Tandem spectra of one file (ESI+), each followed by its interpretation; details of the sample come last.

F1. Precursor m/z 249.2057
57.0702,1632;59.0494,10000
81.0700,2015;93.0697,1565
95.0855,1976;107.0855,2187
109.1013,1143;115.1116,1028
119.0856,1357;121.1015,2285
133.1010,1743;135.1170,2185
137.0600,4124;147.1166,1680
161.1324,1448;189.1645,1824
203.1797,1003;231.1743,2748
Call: Main product ions: 135.1170 C10H15+, 121.1015 C9H13+, 107.0855 C8H11+, 59.0494 C3H7O+. C13H29O4+; most likely C13H28O4 as [M+H]+. No structure assigned. Class: Organooxygen compounds. Observed at 13.9 min.

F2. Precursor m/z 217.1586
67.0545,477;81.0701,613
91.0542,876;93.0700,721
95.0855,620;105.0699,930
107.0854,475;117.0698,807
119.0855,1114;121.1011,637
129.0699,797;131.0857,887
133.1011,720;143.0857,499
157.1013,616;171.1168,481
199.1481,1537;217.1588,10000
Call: Fragment formulas: 199.1481 C15H19+, 131.0857 C10H11+, 119.0855 C9H11+, 117.0698 C9H9+, 105.0699 C8H9+, 91.0542 C7H7+. The ion is C15H21O+. Observed at 13.9 min.

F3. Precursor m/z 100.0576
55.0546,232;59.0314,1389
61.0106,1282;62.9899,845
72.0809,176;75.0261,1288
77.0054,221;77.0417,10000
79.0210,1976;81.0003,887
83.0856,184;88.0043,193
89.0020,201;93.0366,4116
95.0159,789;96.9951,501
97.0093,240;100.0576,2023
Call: Unknown. Observed at 13.9 min.

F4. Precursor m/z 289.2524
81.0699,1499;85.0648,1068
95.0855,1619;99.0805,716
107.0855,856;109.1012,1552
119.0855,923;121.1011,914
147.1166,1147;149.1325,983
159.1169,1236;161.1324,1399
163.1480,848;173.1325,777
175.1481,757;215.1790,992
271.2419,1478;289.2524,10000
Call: Peaks explained: 271.2419 C20H31+, 109.1012 C8H13+, 95.0855 C7H11+, 81.0699 C6H9+. The ion is C20H33O+. Observed at 13.9 min.

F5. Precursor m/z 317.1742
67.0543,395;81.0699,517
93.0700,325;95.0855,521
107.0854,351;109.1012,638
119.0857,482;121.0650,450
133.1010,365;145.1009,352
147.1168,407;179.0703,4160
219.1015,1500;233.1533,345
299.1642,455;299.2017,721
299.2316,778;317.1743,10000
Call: Fragment formulas: 219.1015 C13H15O3+, 179.0703 C10H11O3+, 119.0857 C9H11+, 109.1012 C8H13+, 95.0855 C7H11+, 81.0699 C6H9+. The ion is C19H25O4+. Observed at 13.9 min.

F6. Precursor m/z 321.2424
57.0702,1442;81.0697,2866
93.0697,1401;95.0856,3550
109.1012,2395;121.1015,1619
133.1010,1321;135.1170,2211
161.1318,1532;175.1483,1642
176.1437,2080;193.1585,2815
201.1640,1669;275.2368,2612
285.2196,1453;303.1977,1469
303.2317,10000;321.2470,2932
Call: Assigned ions: 303.2317 C20H31O2+, 275.2368 C19H31O+, 193.1585 C13H21O+, 109.1012 C8H13+, 95.0856 C7H11+, 81.0697 C6H9+. C20H33O3+; most likely C20H32O3 as [M+H]+. No structure assigned. Observed at 13.9 min.
Possible structures for C20H32O3 [M+H]+ (probability): Isocupressic acid, C=C1CCC2C(C)(C(=O)O)CCCC2(C)C1CCC(C)=CCO: 0.05 | CC1(O)CC23CCC4C(C)(C(=O)O)CCCC4(C)C2CCC1C3: 0.04 | something else: 0.91

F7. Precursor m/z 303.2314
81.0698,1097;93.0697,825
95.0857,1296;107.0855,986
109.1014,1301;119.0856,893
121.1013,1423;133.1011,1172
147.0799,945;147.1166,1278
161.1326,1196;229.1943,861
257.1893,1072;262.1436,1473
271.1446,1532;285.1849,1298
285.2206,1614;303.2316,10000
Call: Fragments: 285.2206 C20H29O+, 161.1326 C12H17+, 147.1166 C11H15+, 121.1013 C9H13+, 109.1014 C8H13+, 95.0857 C7H11+. The ion is C20H31O2+. May be an in-source fragment of F6. Observed at 13.9 min.

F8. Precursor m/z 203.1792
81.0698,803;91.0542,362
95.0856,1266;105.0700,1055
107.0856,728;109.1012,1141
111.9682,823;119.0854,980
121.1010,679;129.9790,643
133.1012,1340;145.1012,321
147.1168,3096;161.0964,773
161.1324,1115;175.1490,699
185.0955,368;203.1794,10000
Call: Peaks explained: 147.1168 C11H15+, 133.1012 C10H13+. The ion is C15H23+. Observed at 13.9 min.

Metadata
Source: Homo sapiens
Preparation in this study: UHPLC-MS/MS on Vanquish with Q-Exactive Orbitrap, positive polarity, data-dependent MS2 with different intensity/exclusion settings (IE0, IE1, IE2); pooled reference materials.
Sample metadata: material: stool; treatment: vegan diet; method: LC-MS/MS positive, data-dependent MS2 setting IE1; extract: lyophilized
Project: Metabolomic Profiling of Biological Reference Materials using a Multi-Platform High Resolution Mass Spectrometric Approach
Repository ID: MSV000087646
